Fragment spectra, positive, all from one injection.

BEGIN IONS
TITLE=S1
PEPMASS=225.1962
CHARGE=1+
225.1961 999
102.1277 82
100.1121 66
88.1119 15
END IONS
Dicyclohexylurea, O=C(NC1CCCCC1)NC1CCCCC1; C13H24N2O, [M+H]+. No standard was run. Likely class: Organic carbonic acids and derivatives. It comes off at 1046 s. Collision energy 21.
Chance of each structure for C13H24N2O [M+H]+: 92% Dicyclohexylurea, O=C(NC1CCCCC1)NC1CCCCC1; 8% none of these
Fragment ions: m/z 88.1119 C5H14N+; m/z 100.1121 C6H14N+ from *NC1CCCCC1; m/z 102.1277 C6H16N+; m/z 225.1961 C13H25N2O+ (precursor)

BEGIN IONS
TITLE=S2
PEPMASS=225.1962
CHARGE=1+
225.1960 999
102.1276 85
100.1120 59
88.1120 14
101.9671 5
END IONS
Dicyclohexylurea, O=C(NC1CCCCC1)NC1CCCCC1; C13H24N2O, [M+H]+. No standard was run. Likely class: Organic carbonic acids and derivatives. It comes off at 1055 s. Collision energy 21.
Chance of each structure for C13H24N2O [M+H]+: 92% Dicyclohexylurea, O=C(NC1CCCCC1)NC1CCCCC1; 8% none of these
Fragment ions: m/z 88.1120 C5H14N+; m/z 100.1120 C6H14N+ from *NC1CCCCC1; m/z 102.1276 C6H16N+; m/z 225.1960 C13H25N2O+ (precursor)

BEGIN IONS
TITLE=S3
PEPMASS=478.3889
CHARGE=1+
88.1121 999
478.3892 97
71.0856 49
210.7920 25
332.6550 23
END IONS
Ion formula C29H52NO4+; adduct and structure open. Likely class: Steroids and steroid derivatives. It comes off at 1042 s. Collision energy 21.
Fragment ions: m/z 71.0856 C5H11+; m/z 88.1121 C5H14N+; m/z 478.3892 C29H52NO4+ (precursor)

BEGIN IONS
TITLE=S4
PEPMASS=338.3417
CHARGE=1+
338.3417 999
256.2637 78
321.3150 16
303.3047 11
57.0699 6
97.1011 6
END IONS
Likely formula C22H43NO ([M+H]+, ion C22H44NO+). It comes off at 1048 s. Collision energy 21.
Fragment ions: m/z 57.0699 C4H9+; m/z 97.1011 C7H13+; m/z 256.2637 C16H34NO+ loss of C6H10; m/z 303.3047 C22H39+ loss of H2O + NH3; m/z 321.3150 C22H41O+ loss of NH3; m/z 338.3417 C22H44NO+ (precursor)

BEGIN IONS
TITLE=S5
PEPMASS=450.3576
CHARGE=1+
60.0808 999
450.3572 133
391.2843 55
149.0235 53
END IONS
Ion formula C27H48NO4+; adduct and structure open. It comes off at 1041 s. Collision energy 21.
Fragment ions: m/z 60.0808 C3H10N+; m/z 149.0235 C8H5O3+; m/z 391.2843 C24H39O4+ loss of C3H9N; m/z 450.3572 C27H48NO4+ (precursor)

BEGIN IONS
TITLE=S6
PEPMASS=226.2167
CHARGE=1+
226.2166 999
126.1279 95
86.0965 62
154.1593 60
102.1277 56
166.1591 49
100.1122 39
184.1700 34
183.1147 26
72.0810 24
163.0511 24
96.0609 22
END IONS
Tentative composition C14H28NO+. It comes off at 1058 s. Collision energy 21.
Fragment ions: m/z 72.0810 C4H10N+; m/z 86.0965 C5H12N+; m/z 100.1122 C6H14N+; m/z 102.1277 C6H16N+; m/z 126.1279 C8H16N+; m/z 154.1593 C10H20N+ loss of C4H8O; m/z 166.1591 C11H20N+ loss of C3H8O; m/z 184.1700 C11H22NO+ loss of C3H6; m/z 226.2166 C14H28NO+ (precursor)

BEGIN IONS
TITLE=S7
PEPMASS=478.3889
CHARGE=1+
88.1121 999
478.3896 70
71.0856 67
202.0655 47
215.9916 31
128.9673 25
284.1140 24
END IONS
Tentative composition C29H52NO4+. It comes off at 1033 s. Collision energy 21.
Fragment ions: m/z 71.0856 C5H11+; m/z 88.1121 C5H14N+; m/z 478.3896 C29H52NO4+ (precursor)

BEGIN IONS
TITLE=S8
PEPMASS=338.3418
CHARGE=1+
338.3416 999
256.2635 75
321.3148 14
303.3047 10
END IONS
Ion formula C22H44NO+; adduct and structure open. It comes off at 1057 s. Collision energy 21.
Fragment ions: m/z 256.2635 C16H34NO+ loss of C6H10; m/z 303.3047 C22H39+ loss of H2O + NH3; m/z 321.3148 C22H41O+ loss of NH3; m/z 338.3416 C22H44NO+ (precursor)

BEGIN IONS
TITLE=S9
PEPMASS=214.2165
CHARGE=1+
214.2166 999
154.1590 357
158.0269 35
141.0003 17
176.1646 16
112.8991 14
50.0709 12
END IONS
Likely formula C13H27NO ([M+H]+, ion C13H28NO+). It comes off at 1055 s. Collision energy 21.
Fragment ions: m/z 154.1590 C10H20N+ loss of C3H8O; m/z 214.2166 C13H28NO+ (precursor)

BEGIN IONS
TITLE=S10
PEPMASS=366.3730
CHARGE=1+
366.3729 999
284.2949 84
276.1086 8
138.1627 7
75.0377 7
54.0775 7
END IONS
Ion formula C24H48NO+; adduct and structure open. It comes off at 1047 s. Collision energy 21.
Chance of each structure for C24H47NO [M+H]+: 14% N-cyclohexyloctadecanamide, CCCCCCCCCCCCCCCCCC(=O)NC1CCCCC1; 86% none of these
Fragment ions: m/z 284.2949 C18H38NO+ loss of C6H10; m/z 366.3729 C24H48NO+ (precursor)

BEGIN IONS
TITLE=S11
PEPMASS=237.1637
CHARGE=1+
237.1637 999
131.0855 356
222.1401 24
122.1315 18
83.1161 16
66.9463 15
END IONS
Ion formula C18H21+; adduct and structure open. It comes off at 1063 s. Collision energy 21.
Fragment ions: m/z 131.0855 C10H11+; m/z 237.1637 C18H21+ (precursor)

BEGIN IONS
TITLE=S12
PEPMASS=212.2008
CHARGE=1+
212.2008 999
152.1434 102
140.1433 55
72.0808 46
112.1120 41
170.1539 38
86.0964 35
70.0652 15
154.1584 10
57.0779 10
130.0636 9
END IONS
Ion formula C13H26NO+; adduct and structure open. It comes off at 1029 s. Collision energy 21.
Fragment ions: m/z 70.0652 C4H8N+; m/z 72.0808 C4H10N+; m/z 86.0964 C5H12N+; m/z 112.1120 C7H14N+; m/z 140.1433 C9H18N+ loss of C4H8O; m/z 152.1434 C10H18N+ loss of C3H8O; m/z 154.1584 C10H20N+ loss of C3H6O; m/z 170.1539 C10H20NO+ loss of C3H6; m/z 212.2008 C13H26NO+ (precursor)

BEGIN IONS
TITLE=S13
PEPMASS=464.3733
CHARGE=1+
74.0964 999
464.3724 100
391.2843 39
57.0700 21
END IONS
Tentative composition C28H50NO4+. It comes off at 1033 s. Collision energy 21.
Fragment ions: m/z 74.0964 C4H12N+; m/z 464.3724 C28H50NO4+ (precursor)

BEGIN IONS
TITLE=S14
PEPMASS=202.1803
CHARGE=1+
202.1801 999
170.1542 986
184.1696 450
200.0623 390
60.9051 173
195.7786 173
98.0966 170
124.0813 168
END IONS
Likely formula C11H23NO2 ([M+H]+, ion C11H24NO2+). It comes off at 1039 s. Collision energy 21.
Chance of each structure for C11H23NO2 [M+H]+: 10% 11-aminoundecanoicacid, NCCCCCCCCCCC(=O)O; 90% none of these
Fragment ions: m/z 98.0966 C6H12N+; m/z 170.1542 C10H20NO+ loss of CH4O; m/z 184.1696 C11H22NO+ loss of H2O; m/z 202.1801 C11H24NO2+ (precursor)

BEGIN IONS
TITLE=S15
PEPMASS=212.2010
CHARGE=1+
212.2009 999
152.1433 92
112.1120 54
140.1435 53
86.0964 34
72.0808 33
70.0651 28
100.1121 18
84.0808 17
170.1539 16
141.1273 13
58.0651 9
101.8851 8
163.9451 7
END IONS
Ion formula C13H26NO+; adduct and structure open. It comes off at 1055 s. Collision energy 21.
Fragment ions: m/z 58.0651 C3H8N+; m/z 70.0651 C4H8N+; m/z 72.0808 C4H10N+; m/z 84.0808 C5H10N+; m/z 86.0964 C5H12N+; m/z 100.1121 C6H14N+; m/z 112.1120 C7H14N+; m/z 140.1435 C9H18N+ loss of C4H8O; m/z 141.1273 C9H17O+ loss of C4H9N; m/z 152.1433 C10H18N+ loss of C3H8O; m/z 170.1539 C10H20NO+ loss of C3H6; m/z 212.2009 C13H26NO+ (precursor)

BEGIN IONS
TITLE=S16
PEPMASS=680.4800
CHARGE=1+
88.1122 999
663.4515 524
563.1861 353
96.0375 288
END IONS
Ion formula C42H67NO4P+; adduct and structure open. Another ion of the same compound would help confirm this. It comes off at 1042 s. Collision energy 21.
Fragment ions: m/z 663.4515 C42H64O4P+ loss of NH3

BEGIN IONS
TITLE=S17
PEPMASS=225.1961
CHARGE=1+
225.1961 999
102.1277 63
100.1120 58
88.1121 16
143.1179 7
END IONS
Dicyclohexylurea, O=C(NC1CCCCC1)NC1CCCCC1; C13H24N2O, [M+H]+. No standard was run. Likely class: Organic carbonic acids and derivatives. It comes off at 1029 s. Collision energy 21.
Chance of each structure for C13H24N2O [M+H]+: 92% Dicyclohexylurea, O=C(NC1CCCCC1)NC1CCCCC1; 8% none of these
Fragment ions: m/z 88.1121 C5H14N+; m/z 100.1120 C6H14N+ from *NC1CCCCC1; m/z 102.1277 C6H16N+; m/z 143.1179 C7H15N2O+ from *NC(=O)NC1CCCCC1; m/z 225.1961 C13H25N2O+ (precursor)

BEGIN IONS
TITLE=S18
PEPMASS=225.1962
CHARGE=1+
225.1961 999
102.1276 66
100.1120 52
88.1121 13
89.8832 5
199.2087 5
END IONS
Dicyclohexylurea, O=C(NC1CCCCC1)NC1CCCCC1; C13H24N2O, [M+H]+. No standard was run. Likely class: Organic carbonic acids and derivatives. It comes off at 1038 s. Collision energy 21.
Chance of each structure for C13H24N2O [M+H]+: 92% Dicyclohexylurea, O=C(NC1CCCCC1)NC1CCCCC1; 8% none of these
Fragment ions: m/z 88.1121 C5H14N+; m/z 100.1120 C6H14N+ from *NC1CCCCC1; m/z 102.1276 C6H16N+; m/z 225.1961 C13H25N2O+ (precursor)

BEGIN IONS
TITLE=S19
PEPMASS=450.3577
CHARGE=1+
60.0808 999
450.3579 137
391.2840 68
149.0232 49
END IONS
Ion formula C27H48NO4+; adduct and structure open. It comes off at 1033 s. Collision energy 21.
Fragment ions: m/z 60.0808 C3H10N+; m/z 149.0232 C8H5O3+; m/z 391.2840 C24H39O4+ loss of C3H9N; m/z 450.3579 C27H48NO4+ (precursor)

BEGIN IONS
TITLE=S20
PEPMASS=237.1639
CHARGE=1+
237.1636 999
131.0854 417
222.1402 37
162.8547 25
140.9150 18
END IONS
Ion formula C18H21+; adduct and structure open. It comes off at 1044 s. Collision energy 21.
Fragment ions: m/z 131.0854 C10H11+; m/z 237.1636 C18H21+ (precursor)

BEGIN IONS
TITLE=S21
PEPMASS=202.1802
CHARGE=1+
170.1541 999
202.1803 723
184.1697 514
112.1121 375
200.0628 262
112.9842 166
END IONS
Likely formula C11H23NO2 ([M+H]+, ion C11H24NO2+). It comes off at 1051 s. Collision energy 21.
Chance of each structure for C11H23NO2 [M+H]+: 11% 11-aminoundecanoicacid, NCCCCCCCCCCC(=O)O; 89% none of these
Fragment ions: m/z 112.1121 C7H14N+ loss of C4H10O2; m/z 170.1541 C10H20NO+ loss of CH4O; m/z 184.1697 C11H22NO+ loss of H2O; m/z 202.1803 C11H24NO2+ (precursor)

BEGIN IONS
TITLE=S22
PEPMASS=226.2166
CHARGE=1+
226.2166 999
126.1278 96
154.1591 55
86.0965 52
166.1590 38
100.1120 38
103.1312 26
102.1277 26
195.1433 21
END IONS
Tentative composition C14H28NO+. It comes off at 1037 s. Collision energy 21.
Fragment ions: m/z 86.0965 C5H12N+; m/z 100.1120 C6H14N+; m/z 102.1277 C6H16N+; m/z 126.1278 C8H16N+; m/z 154.1591 C10H20N+ loss of C4H8O; m/z 166.1590 C11H20N+ loss of C3H8O; m/z 226.2166 C14H28NO+ (precursor)

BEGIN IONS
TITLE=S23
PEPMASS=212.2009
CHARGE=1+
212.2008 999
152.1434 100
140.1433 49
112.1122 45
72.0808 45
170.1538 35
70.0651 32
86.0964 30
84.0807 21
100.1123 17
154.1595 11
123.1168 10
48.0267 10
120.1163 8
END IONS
Ion formula C13H26NO+; adduct and structure open. It comes off at 1038 s. Collision energy 21.
Fragment ions: m/z 70.0651 C4H8N+; m/z 72.0808 C4H10N+; m/z 84.0807 C5H10N+; m/z 86.0964 C5H12N+; m/z 100.1123 C6H14N+; m/z 112.1122 C7H14N+; m/z 123.1168 C9H15+ loss of C4H11NO; m/z 140.1433 C9H18N+ loss of C4H8O; m/z 152.1434 C10H18N+ loss of C3H8O; m/z 154.1595 C10H20N+ loss of C3H6O; m/z 170.1538 C10H20NO+ loss of C3H6; m/z 212.2008 C13H26NO+ (precursor)

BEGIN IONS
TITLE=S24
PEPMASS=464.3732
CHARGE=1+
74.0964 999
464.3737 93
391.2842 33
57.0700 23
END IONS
Tentative composition C28H50NO4+. It comes off at 1059 s. Collision energy 21.
Fragment ions: m/z 74.0964 C4H12N+; m/z 464.3737 C28H50NO4+ (precursor)

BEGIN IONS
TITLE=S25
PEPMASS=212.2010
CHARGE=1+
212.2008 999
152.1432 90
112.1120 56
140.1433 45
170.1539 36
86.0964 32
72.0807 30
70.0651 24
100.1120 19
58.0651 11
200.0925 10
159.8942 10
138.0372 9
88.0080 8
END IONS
Ion formula C13H26NO+; adduct and structure open. It comes off at 1046 s. Collision energy 21.
Fragment ions: m/z 58.0651 C3H8N+; m/z 70.0651 C4H8N+; m/z 72.0807 C4H10N+; m/z 86.0964 C5H12N+; m/z 100.1120 C6H14N+; m/z 112.1120 C7H14N+; m/z 140.1433 C9H18N+ loss of C4H8O; m/z 152.1432 C10H18N+ loss of C3H8O; m/z 170.1539 C10H20NO+ loss of C3H6; m/z 212.2008 C13H26NO+ (precursor)

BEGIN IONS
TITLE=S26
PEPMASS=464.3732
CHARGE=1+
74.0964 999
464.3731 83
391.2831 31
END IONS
Tentative composition C28H50NO4+. It comes off at 1050 s. Collision energy 21.
Fragment ions: m/z 74.0964 C4H12N+; m/z 464.3731 C28H50NO4+ (precursor)

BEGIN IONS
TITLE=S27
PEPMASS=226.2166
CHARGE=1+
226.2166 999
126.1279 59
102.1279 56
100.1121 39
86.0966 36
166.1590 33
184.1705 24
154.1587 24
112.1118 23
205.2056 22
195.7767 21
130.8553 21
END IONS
Tentative composition C14H28NO+. It comes off at 1027 s. Collision energy 21.
Fragment ions: m/z 86.0966 C5H12N+; m/z 100.1121 C6H14N+; m/z 102.1279 C6H16N+; m/z 112.1118 C7H14N+; m/z 126.1279 C8H16N+; m/z 154.1587 C10H20N+ loss of C4H8O; m/z 166.1590 C11H20N+ loss of C3H8O; m/z 184.1705 C11H22NO+ loss of C3H6; m/z 226.2166 C14H28NO+ (precursor)

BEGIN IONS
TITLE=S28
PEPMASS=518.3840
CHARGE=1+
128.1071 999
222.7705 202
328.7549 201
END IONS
Ion formula C31H52NO5+; adduct and structure open. It comes off at 1055 s. Collision energy 21.
Fragment ions: m/z 128.1071 C7H14NO+

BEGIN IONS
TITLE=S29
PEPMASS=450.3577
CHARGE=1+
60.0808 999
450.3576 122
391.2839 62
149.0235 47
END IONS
Ion formula C27H48NO4+; adduct and structure open. It comes off at 1059 s. Collision energy 21.
Fragment ions: m/z 60.0808 C3H10N+; m/z 149.0235 C8H5O3+; m/z 391.2839 C24H39O4+ loss of C3H9N; m/z 450.3576 C27H48NO4+ (precursor)

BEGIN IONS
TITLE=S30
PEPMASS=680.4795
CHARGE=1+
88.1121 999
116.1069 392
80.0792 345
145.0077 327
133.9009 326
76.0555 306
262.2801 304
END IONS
Ion formula C42H67NO4P+; adduct and structure open. Another ion of the same compound would help confirm this. It comes off at 1034 s. Collision energy 21.

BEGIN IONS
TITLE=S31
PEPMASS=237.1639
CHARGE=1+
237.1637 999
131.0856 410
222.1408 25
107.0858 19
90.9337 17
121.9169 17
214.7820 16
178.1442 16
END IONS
Ion formula C18H21+; adduct and structure open. It comes off at 1053 s. Collision energy 21.
Fragment ions: m/z 107.0858 C8H11+; m/z 131.0856 C10H11+; m/z 237.1637 C18H21+ (precursor)

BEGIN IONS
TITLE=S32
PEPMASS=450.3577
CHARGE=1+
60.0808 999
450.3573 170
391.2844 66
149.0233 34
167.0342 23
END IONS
Ion formula C27H48NO4+; adduct and structure open. It comes off at 1050 s. Collision energy 21.
Fragment ions: m/z 60.0808 C3H10N+; m/z 391.2844 C24H39O4+ loss of C3H9N; m/z 450.3573 C27H48NO4+ (precursor)

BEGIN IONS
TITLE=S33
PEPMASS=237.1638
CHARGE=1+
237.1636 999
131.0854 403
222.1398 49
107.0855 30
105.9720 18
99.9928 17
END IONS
Ion formula C18H21+; adduct and structure open. It comes off at 1035 s. Collision energy 21.
Fragment ions: m/z 107.0855 C8H11+; m/z 131.0854 C10H11+; m/z 222.1398 C17H18+•; m/z 237.1636 C18H21+ (precursor)

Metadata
Organism: Homo sapiens; human cytomegalovirus
MS platform: Thermo Orbitrap Exploris 240
Method: positive mode, reversed phase C18
Dose: 100 ug/mL
Strain: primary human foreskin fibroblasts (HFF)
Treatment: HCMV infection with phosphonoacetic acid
Material: cultured primary fibroblast cells
Time: 72 hours post infection
Dataset: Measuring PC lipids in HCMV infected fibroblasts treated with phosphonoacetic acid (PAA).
